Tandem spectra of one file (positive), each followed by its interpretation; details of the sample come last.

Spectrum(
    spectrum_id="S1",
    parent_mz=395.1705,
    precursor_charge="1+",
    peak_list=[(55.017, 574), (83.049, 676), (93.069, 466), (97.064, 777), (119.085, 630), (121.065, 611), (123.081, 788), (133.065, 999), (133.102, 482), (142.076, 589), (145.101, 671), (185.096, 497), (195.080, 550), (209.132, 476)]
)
The ion is C20H27O8+. Observed at 343 s.

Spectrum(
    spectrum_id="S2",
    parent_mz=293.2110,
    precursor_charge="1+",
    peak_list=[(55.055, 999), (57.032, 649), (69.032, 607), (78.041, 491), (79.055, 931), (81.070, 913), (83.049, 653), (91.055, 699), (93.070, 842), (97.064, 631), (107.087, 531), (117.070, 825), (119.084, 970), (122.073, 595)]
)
Main product ions: 93.070 C7H9+, 81.070 C6H9+, 79.055 C6H7+, 55.055 C4H7+. The ion is C18H29O3+. Observed at 360 s.

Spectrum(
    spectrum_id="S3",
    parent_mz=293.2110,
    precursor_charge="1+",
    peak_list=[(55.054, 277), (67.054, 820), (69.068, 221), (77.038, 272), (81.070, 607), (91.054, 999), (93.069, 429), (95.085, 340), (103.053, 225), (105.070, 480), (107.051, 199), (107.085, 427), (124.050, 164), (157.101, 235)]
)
The ion is C18H29O3+. Observed at 352 s.

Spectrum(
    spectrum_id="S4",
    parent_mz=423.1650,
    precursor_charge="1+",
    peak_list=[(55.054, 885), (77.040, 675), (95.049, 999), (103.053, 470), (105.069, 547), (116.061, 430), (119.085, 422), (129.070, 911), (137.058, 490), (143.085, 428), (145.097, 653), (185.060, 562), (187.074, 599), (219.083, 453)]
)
The ion is C21H27O9+. Observed at 347 s.

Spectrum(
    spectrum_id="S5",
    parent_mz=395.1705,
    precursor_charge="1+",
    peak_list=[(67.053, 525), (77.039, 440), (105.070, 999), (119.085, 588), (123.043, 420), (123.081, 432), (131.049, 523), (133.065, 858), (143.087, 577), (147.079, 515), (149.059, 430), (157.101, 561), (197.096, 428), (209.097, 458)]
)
Ion C20H27O8+, likely [M+H]+ of C20H26O8; structure open. Observed at 341 s.
Structure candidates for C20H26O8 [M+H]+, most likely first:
- 6% CC(C)(O)C1(O)C(O)C2OC23C2(C)CCC4=C(COC4=O)C2CC2OC23C1O
- 4% Glaucarubolone, CC1=CC(=O)C(O)C2(C)C1CC1OC(=O)C(O)C3C(C)C(O)C4(O)OCC13C42
- 90% not listed

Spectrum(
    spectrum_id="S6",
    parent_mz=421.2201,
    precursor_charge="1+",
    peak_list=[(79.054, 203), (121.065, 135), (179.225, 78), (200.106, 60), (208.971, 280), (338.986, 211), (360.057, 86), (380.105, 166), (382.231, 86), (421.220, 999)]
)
Unknown. Observed at 356 s.

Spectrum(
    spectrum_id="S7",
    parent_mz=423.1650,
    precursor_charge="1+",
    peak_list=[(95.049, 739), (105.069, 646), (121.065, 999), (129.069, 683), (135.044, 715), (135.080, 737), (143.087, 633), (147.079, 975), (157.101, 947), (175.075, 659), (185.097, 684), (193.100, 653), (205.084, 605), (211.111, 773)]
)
Ion C21H27O9+, likely [M+H]+ of C21H26O9; structure open. Observed at 336 s.

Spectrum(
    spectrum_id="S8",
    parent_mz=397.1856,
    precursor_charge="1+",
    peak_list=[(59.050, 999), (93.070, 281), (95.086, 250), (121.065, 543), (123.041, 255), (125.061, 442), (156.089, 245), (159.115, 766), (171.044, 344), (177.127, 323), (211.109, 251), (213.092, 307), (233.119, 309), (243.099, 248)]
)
Fragments: 177.127 C12H17O+, 171.044 C11H7O2+, 121.065 C8H9O+, 59.050 C3H7O+. The ion is C20H29O8+. Observed at 333 s.

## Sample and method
Species: Austrobuxus carunculatus
Preparation in this study: Fruit extracted with ethyl acetate; Agilent 6540 Q-TOF LC-MS/MS, DDA, positive ionisation.
Extract: ethyl acetate
Method: Agilent 6540 Q-TOF, DDA, positive mode
Material: fruit
Dataset: Austrobuxus carunculatus submission
